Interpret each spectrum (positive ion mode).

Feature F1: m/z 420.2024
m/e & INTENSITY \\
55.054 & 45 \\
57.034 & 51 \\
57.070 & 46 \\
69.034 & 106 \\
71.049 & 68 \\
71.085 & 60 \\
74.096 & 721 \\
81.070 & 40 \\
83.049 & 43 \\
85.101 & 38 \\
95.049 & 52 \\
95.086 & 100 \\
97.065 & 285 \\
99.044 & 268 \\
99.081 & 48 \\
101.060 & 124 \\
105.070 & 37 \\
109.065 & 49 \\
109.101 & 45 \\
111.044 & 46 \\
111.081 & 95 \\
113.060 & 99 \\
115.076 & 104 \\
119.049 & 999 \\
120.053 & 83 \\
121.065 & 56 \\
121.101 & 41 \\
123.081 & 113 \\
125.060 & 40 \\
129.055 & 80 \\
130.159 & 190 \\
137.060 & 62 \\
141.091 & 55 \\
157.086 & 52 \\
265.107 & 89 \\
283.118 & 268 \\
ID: Ion formula C22H30NO7+; adduct and structure open. Likely class: Benzene and substituted derivatives. tR 354 s.
Peak formulas, by exact mass: 55.054: C4H7+ | 57.034: C3H5O+ | 57.070: C4H9+ | 69.034: C4H5O+ | 71.049: C4H7O+ | 71.085: C5H11+ | 81.070: C6H9+ | 83.049: C5H7O+ | 95.049: C6H7O+ | 95.086: C7H11+ | 97.065: C6H9O+ | 99.044: C5H7O2+ | 99.081: C6H11O+ | 101.060: C5H9O2+ | 109.065: C7H9O+ | 109.101: C8H13+ | 111.044: C6H7O2+ | 111.081: C7H11O+ | 113.060: C6H9O2+ | 115.076: C6H11O2+ | 119.049: C8H7O+ | 121.065: C8H9O+ | 121.101: C9H13+ | 123.081: C8H11O+ | 125.060: C7H9O2+ | 129.055: C6H9O3+ | 137.060: C8H9O2+ | 141.091: C8H13O2+ | 157.086: C8H13O3+ | 265.107: C14H17O5+ | 283.118: C14H19O6+

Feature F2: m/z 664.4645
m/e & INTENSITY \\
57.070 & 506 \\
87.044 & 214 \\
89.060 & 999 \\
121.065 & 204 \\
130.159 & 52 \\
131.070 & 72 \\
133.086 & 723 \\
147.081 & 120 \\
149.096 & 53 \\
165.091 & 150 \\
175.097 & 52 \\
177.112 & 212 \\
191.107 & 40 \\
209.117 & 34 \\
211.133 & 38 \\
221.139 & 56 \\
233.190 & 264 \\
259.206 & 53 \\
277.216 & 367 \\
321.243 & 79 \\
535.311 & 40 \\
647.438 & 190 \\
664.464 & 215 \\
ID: Ion formula C34H66NO11+; adduct and structure open. Likely class: Benzene and substituted derivatives. tR 356 s.
Peak formulas, by exact mass: 57.070: C4H9+ | 87.044: C4H7O2+ | 89.060: C4H9O2+ | 121.065: C8H9O+ | 131.070: C6H11O3+ | 133.086: C6H13O3+ | 147.081: C10H11O+ | 149.096: C10H13O+ | 165.091: C10H13O2+ | 175.097: C8H15O4+ | 177.112: C8H17O4+ | 221.139: C10H21O5+ | 233.190: C16H25O+ | 259.206: C18H27O+ | 277.216: C18H29O2+ | 321.243: C20H33O3+ | 535.311: C26H47O11+ | 647.438: C34H63O11+ | 664.464: precursor

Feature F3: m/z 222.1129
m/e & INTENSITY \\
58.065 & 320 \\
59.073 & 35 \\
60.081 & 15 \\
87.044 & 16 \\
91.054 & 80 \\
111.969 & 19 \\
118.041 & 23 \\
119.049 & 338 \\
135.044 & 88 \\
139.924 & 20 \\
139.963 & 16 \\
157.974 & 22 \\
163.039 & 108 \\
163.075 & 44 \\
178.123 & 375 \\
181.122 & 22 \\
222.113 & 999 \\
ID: Ion formula C12H16NO3+; adduct and structure open. tR 354 s.
Peak formulas, by exact mass: 58.065: C3H8N+ | 87.044: C4H7O2+ | 91.054: C7H7+ | 119.049: C8H7O+ | 135.044: C8H7O2+ | 163.039: C9H7O3+ | 163.075: C10H11O2+ | 178.123: C11H16NO+ | 222.113: precursor
Possible structures for C12H16NO3 [M]+ (probability): C[N+](C)(C)CC(=O)c1ccc(C(=O)O)cc1 (in silico), p=0.09 | C[N+](C)(C)C(C(=O)O)C(=O)c1ccccc1 (in silico), p=0.07 | none of these, p=0.84

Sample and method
Species named by the depositors: Cyanobacteria
Instrument: Q Exactive
Study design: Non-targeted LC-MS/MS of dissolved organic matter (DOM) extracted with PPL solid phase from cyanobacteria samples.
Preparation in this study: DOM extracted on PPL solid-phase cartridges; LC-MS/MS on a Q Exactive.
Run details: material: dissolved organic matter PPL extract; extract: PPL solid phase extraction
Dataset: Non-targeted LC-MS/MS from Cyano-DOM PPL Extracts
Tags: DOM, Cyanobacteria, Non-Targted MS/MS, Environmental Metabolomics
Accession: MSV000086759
